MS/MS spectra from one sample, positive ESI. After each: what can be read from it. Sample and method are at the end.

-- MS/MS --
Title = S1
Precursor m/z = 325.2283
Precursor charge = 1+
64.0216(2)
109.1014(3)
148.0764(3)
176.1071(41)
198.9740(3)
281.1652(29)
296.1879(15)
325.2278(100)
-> The ion is C21H29N2O+. Confidence 1.00. RT = 316 s.
Peaks:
m/z 109.1014 C8H13+
m/z 148.0764 C9H10NO+
m/z 176.1071 C11H14NO+
m/z 281.1652 C18H21N2O+ loss of C3H8
m/z 296.1879 C19H24N2O+•
m/z 325.2278 C21H29N2O+ precursor

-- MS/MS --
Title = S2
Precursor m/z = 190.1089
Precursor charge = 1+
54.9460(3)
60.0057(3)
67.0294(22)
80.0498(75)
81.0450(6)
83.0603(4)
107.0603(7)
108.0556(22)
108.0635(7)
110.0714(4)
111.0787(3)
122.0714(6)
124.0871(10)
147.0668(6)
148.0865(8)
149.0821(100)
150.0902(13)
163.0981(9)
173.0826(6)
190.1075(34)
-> The ion is C9H12N5+. Confidence 0.99. RT = 601 s.
Peaks:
m/z 67.0294 C3H3N2+
m/z 80.0498 C5H6N+
m/z 81.0450 C4H5N2+
m/z 107.0603 C6H7N2+ loss of C3H5N3
m/z 108.0556 C5H6N3+ loss of C4H6N2
m/z 110.0714 C5H8N3+ loss of C4H4N2
m/z 122.0714 C6H8N3+ loss of C3H4N2
m/z 124.0871 C6H10N3+ loss of C3H2N2
m/z 147.0668 C7H7N4+ loss of C2H5N
m/z 148.0865 C8H10N3+ loss of CH2N2
m/z 149.0821 C7H9N4+ loss of C2H3N
m/z 150.0902 C7H10N4+•
m/z 163.0981 C8H11N4+ loss of HCN
m/z 173.0826 C9H9N4+ loss of NH3
m/z 190.1075 C9H12N5+ precursor

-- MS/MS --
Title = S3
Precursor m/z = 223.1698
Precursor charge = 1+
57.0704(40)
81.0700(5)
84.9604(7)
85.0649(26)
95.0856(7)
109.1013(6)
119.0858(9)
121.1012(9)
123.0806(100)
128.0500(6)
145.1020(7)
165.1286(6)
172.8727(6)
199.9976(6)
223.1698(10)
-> The ion is C14H23O2+. Confidence 1.00. RT = 282 s.
Peaks:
m/z 57.0704 C4H9+
m/z 81.0700 C6H9+
m/z 85.0649 C5H9O+
m/z 95.0856 C7H11+
m/z 109.1013 C8H13+
m/z 119.0858 C9H11+
m/z 121.1012 C9H13+
m/z 123.0806 C8H11O+
m/z 145.1020 C11H13+ loss of C3H10O2
m/z 223.1698 C14H23O2+ precursor

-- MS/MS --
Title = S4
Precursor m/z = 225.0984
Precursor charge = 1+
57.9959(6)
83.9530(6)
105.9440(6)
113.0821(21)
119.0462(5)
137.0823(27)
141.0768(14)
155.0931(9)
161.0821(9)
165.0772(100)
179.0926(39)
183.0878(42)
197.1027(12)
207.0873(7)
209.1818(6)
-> C9H13N4O3+; most likely C9H12N4O3 as [M+H]+. No structure assigned. Confidence 0.83. RT = 603 s.
Peaks:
m/z 113.0821 C4H9N4+
m/z 119.0462 C3H7N2O3+
m/z 137.0823 C6H9N4+ loss of C3H4O3
m/z 141.0768 C5H9N4O+ loss of C4H4O2
m/z 155.0931 C6H11N4O+ loss of C3H2O2
m/z 161.0821 C8H9N4+ loss of CH2O2 + H2O
m/z 165.0772 C7H9N4O+ loss of C2H4O2
m/z 179.0926 C8H11N4O+ loss of CH2O2
m/z 183.0878 C7H11N4O2+ loss of C2H2O
m/z 197.1027 C8H13N4O2+ loss of CO
m/z 207.0873 C9H11N4O2+ loss of H2O

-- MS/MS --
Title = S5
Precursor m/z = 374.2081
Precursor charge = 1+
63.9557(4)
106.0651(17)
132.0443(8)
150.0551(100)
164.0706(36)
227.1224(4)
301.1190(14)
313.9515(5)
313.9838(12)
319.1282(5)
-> C20H28N3O4+; most likely C20H24N2O4 as [M+NH4]+. No structure assigned. Confidence 0.96. RT = 296 s.
Structure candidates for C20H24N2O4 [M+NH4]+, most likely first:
COC(=O)Nc1ccc(Cc2ccc(NC(=O)OC(C)(C)C)cc2)cc1 (in silico) (0.10)
CCCCOC(=O)Nc1ccc(Cc2ccc(NC(=O)OC)cc2)cc1 (0.05)
none of these (0.85)
Peaks:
m/z 106.0651 C7H8N+
m/z 132.0443 C8H6NO+
m/z 150.0551 C8H8NO2+
m/z 164.0706 C9H10NO2+
m/z 301.1190 C16H17N2O4+ loss of C4H11N

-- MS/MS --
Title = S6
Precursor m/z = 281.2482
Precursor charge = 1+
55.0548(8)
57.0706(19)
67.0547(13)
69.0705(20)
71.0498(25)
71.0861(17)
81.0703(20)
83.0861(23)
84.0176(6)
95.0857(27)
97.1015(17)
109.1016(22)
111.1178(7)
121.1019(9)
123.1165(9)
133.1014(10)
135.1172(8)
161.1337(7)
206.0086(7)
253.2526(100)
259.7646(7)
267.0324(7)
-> The ion is C18H33O2+. Confidence 1.00. RT = 369 s.
Structure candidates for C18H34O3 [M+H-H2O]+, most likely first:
5-Ketostearic acid, CCCCCCCCCCCCCC(=O)CCCC(=O)O (0.49)
6-[(1S)-1-hydroxytridecyl]oxan-2-one, CCCCCCCCCCCCC(O)C1CCCC(=O)O1 (0.03)
none of these (0.48)
Peaks:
m/z 55.0548 C4H7+
m/z 57.0706 C4H9+
m/z 67.0547 C5H7+
m/z 69.0705 C5H9+
m/z 71.0498 C4H7O+
m/z 71.0861 C5H11+
m/z 81.0703 C6H9+
m/z 83.0861 C6H11+
m/z 95.0857 C7H11+
m/z 97.1015 C7H13+
m/z 109.1016 C8H13+
m/z 111.1178 C8H15+
m/z 121.1019 C9H13+
m/z 123.1165 C9H15+
m/z 133.1014 C10H13+
m/z 135.1172 C10H15+
m/z 253.2526 C17H33O+ loss of CO

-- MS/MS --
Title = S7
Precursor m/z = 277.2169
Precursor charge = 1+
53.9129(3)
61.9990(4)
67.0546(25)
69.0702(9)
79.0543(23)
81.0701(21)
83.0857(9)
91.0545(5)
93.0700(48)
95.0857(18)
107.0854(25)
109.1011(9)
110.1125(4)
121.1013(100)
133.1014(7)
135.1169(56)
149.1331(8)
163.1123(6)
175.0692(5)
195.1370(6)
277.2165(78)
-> The ion is C18H29O2+. Class: Fatty Acyls. Confidence 1.00. RT = 305 s.
Peaks:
m/z 67.0546 C5H7+
m/z 69.0702 C5H9+
m/z 79.0543 C6H7+
m/z 81.0701 C6H9+
m/z 83.0857 C6H11+
m/z 91.0545 C7H7+
m/z 93.0700 C7H9+
m/z 95.0857 C7H11+
m/z 107.0854 C8H11+
m/z 109.1011 C8H13+
m/z 121.1013 C9H13+
m/z 133.1014 C10H13+
m/z 135.1169 C10H15+
m/z 149.1331 C11H17+
m/z 163.1123 C11H15O+
m/z 277.2165 C18H29O2+ precursor

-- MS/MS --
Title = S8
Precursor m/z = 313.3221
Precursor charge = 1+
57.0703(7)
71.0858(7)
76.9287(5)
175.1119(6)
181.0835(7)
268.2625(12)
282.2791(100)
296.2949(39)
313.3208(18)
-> C19H41N2O+; most likely C19H40N2O as [M+H]+. No structure assigned. Confidence 0.97. RT = 300 s.
Peaks:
m/z 57.0703 C4H9+
m/z 71.0858 C5H11+
m/z 282.2791 C18H36NO+ loss of CH5N
m/z 296.2949 C19H38NO+ loss of NH3
m/z 313.3208 C19H41N2O+ precursor

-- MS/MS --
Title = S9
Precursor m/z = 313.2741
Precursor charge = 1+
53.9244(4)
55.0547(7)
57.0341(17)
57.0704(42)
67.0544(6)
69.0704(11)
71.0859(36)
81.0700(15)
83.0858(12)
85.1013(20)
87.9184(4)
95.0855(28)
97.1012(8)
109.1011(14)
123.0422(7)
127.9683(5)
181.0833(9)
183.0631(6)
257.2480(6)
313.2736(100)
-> The ion is C19H37O3+. Confidence 1.00. RT = 371 s.
Peaks:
m/z 55.0547 C4H7+
m/z 57.0341 C3H5O+
m/z 57.0704 C4H9+
m/z 67.0544 C5H7+
m/z 69.0704 C5H9+
m/z 71.0859 C5H11+
m/z 81.0700 C6H9+
m/z 83.0858 C6H11+
m/z 85.1013 C6H13+
m/z 95.0855 C7H11+
m/z 97.1012 C7H13+
m/z 109.1011 C8H13+
m/z 257.2480 C16H33O2+ loss of C3H4O
m/z 313.2736 C19H37O3+ precursor

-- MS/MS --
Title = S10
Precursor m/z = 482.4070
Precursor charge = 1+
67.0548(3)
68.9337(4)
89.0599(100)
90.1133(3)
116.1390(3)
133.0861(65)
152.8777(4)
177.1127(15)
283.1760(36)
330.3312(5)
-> C25H56NO7+; most likely C25H52O7 as [M+NH4]+. No structure assigned. Class: Organooxygen compounds. Confidence 0.93. RT = 357 s.
Structure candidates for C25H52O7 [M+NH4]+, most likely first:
CCCCCCCCCCCCCOCCOCCOCCOCCOCCOCCO (0.28)
CCCCCCCCCCCC(C)OCCOCCOCCOCCOCCOCCO (in silico) (0.06)
none of these (0.66)
Peaks:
m/z 283.1760 C12H27O7+

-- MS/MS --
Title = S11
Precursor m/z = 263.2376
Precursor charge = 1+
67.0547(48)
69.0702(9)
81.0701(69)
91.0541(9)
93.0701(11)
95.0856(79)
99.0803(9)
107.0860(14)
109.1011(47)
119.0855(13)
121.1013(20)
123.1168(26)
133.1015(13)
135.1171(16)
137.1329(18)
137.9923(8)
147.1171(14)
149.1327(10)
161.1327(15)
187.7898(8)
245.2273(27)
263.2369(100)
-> The ion is C18H31O+. Confidence 1.00. RT = 354 s.
Peaks:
m/z 67.0547 C5H7+
m/z 69.0702 C5H9+
m/z 81.0701 C6H9+
m/z 91.0541 C7H7+
m/z 93.0701 C7H9+
m/z 95.0856 C7H11+
m/z 99.0803 C6H11O+
m/z 107.0860 C8H11+
m/z 109.1011 C8H13+
m/z 119.0855 C9H11+
m/z 121.1013 C9H13+
m/z 123.1168 C9H15+
m/z 133.1015 C10H13+
m/z 135.1171 C10H15+
m/z 137.1329 C10H17+
m/z 147.1171 C11H15+
m/z 149.1327 C11H17+
m/z 161.1327 C12H17+
m/z 245.2273 C18H29+ loss of H2O
m/z 263.2369 C18H31O+ precursor

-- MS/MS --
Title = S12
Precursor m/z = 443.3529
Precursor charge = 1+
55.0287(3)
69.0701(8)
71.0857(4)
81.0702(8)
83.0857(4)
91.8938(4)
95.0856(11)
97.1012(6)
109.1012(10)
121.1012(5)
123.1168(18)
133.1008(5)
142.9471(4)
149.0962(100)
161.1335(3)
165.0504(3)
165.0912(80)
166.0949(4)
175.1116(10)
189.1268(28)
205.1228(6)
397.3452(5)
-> The ion is C29H47O3+. Confidence 0.99. RT = 338 s.
Peaks:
m/z 69.0701 C5H9+
m/z 71.0857 C5H11+
m/z 81.0702 C6H9+
m/z 95.0856 C7H11+
m/z 97.1012 C7H13+
m/z 109.1012 C8H13+
m/z 121.1012 C9H13+
m/z 123.1168 C9H15+
m/z 133.1008 C10H13+
m/z 149.0962 C10H13O+
m/z 165.0912 C10H13O2+
m/z 175.1116 C12H15O+
m/z 189.1268 C13H17O+
m/z 205.1228 C13H17O2+

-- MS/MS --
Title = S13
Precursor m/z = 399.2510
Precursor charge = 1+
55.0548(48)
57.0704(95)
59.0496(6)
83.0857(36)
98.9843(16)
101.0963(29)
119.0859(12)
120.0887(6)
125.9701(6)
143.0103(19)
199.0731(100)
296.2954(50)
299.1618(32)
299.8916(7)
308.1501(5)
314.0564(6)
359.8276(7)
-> The ion is C18H40O7P+. Confidence 1.00. RT = 321 s.
Peaks:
m/z 55.0548 C4H7+
m/z 57.0704 C4H9+
m/z 59.0496 C3H7O+
m/z 83.0857 C6H11+
m/z 98.9843 H4O4P+
m/z 101.0963 C6H13O+
m/z 119.0859 C9H11+
m/z 143.0103 C2H8O5P+
m/z 199.0731 C6H16O5P+
m/z 299.1618 C12H28O6P+

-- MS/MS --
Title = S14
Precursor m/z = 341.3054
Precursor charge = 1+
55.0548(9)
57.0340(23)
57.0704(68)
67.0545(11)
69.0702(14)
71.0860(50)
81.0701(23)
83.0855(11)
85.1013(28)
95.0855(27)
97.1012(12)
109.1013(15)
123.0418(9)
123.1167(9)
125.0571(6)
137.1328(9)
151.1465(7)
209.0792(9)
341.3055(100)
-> The ion is C21H41O3+. Confidence 1.00. RT = 407 s.
Peaks:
m/z 55.0548 C4H7+
m/z 57.0340 C3H5O+
m/z 57.0704 C4H9+
m/z 67.0545 C5H7+
m/z 69.0702 C5H9+
m/z 71.0860 C5H11+
m/z 81.0701 C6H9+
m/z 83.0855 C6H11+
m/z 85.1013 C6H13+
m/z 95.0855 C7H11+
m/z 97.1012 C7H13+
m/z 109.1013 C8H13+
m/z 123.1167 C9H15+
m/z 137.1328 C10H17+
m/z 341.3055 C21H41O3+ precursor

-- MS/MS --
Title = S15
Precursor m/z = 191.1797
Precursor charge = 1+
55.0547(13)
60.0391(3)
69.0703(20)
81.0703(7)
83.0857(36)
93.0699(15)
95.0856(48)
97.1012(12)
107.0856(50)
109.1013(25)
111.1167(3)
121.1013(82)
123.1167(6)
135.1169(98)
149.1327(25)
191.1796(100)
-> The ion is C14H23+. Confidence 1.00. RT = 275 s.
Peaks:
m/z 55.0547 C4H7+
m/z 69.0703 C5H9+
m/z 81.0703 C6H9+
m/z 83.0857 C6H11+
m/z 93.0699 C7H9+ loss of C7H14
m/z 95.0856 C7H11+ loss of C7H12
m/z 97.1012 C7H13+ loss of C7H10
m/z 107.0856 C8H11+ loss of C6H12
m/z 109.1013 C8H13+ loss of C6H10
m/z 121.1013 C9H13+ loss of C5H10
m/z 123.1167 C9H15+ loss of C5H8
m/z 135.1169 C10H15+ loss of C4H8
m/z 149.1327 C11H17+ loss of C3H6
m/z 191.1796 C14H23+ precursor

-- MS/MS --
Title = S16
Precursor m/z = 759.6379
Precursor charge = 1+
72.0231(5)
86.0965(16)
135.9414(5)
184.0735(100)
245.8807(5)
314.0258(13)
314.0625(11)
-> Level 3: SM 38:1;O2 | C43H87N2O6P | [M+H]+. RT = 399 s.
Peaks:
m/z 86.0965 C5H12N+
m/z 184.0735 C5H15NO4P+

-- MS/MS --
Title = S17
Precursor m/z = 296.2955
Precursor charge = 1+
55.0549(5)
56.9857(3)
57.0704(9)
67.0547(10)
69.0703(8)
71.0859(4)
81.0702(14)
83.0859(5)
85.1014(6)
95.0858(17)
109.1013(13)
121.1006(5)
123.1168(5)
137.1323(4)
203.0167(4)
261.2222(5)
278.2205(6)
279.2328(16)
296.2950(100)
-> The ion is C19H38NO+. Confidence 0.99. RT = 305 s.
Peaks:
m/z 55.0549 C4H7+
m/z 57.0704 C4H9+
m/z 67.0547 C5H7+
m/z 69.0703 C5H9+
m/z 71.0859 C5H11+
m/z 81.0702 C6H9+
m/z 83.0859 C6H11+
m/z 85.1014 C6H13+
m/z 95.0858 C7H11+
m/z 109.1013 C8H13+
m/z 121.1006 C9H13+
m/z 123.1168 C9H15+
m/z 137.1323 C10H17+
m/z 296.2950 C19H38NO+ precursor

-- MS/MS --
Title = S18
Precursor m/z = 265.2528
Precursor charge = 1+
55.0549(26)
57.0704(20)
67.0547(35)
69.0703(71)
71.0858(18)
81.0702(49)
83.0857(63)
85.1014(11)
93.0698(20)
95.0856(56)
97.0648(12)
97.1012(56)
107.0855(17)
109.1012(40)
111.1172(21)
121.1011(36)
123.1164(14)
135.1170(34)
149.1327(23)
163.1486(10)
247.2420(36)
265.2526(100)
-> Lipid FA 18:1 (C18H34O2, [M+H-H2O]+), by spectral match. RT = 378 s.
Peaks:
m/z 55.0549 C4H7+
m/z 57.0704 C4H9+
m/z 67.0547 C5H7+
m/z 69.0703 C5H9+
m/z 71.0858 C5H11+
m/z 81.0702 C6H9+
m/z 83.0857 C6H11+
m/z 85.1014 C6H13+
m/z 93.0698 C7H9+
m/z 95.0856 C7H11+
m/z 97.0648 C6H9O+
m/z 97.1012 C7H13+
m/z 107.0855 C8H11+
m/z 109.1012 C8H13+
m/z 111.1172 C8H15+
m/z 121.1011 C9H13+
m/z 123.1164 C9H15+
m/z 135.1170 C10H15+
m/z 149.1327 C11H17+
m/z 163.1486 C12H19+
m/z 247.2420 C18H31+ loss of H2O
m/z 265.2526 C18H33O+ precursor

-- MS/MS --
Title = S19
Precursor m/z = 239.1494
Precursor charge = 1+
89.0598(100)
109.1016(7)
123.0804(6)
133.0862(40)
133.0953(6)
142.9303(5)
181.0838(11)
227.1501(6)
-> The ion is C10H23O6+. Class: Organooxygen compounds. Possibly formed in the source. Confidence 0.99. RT = 341 s.
Peaks:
m/z 89.0598 C4H9O2+
m/z 109.1016 C8H13+
m/z 123.0804 C8H11O+
m/z 133.0862 C6H13O3+

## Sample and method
Organism or sample type: Homo sapiens
Instrument: Q Exactive
Sample: clinical group: osteoarthritis; material: plasma
Project: 05122022 Osteoarthritis plasma
Keywords: plasma, arthritis
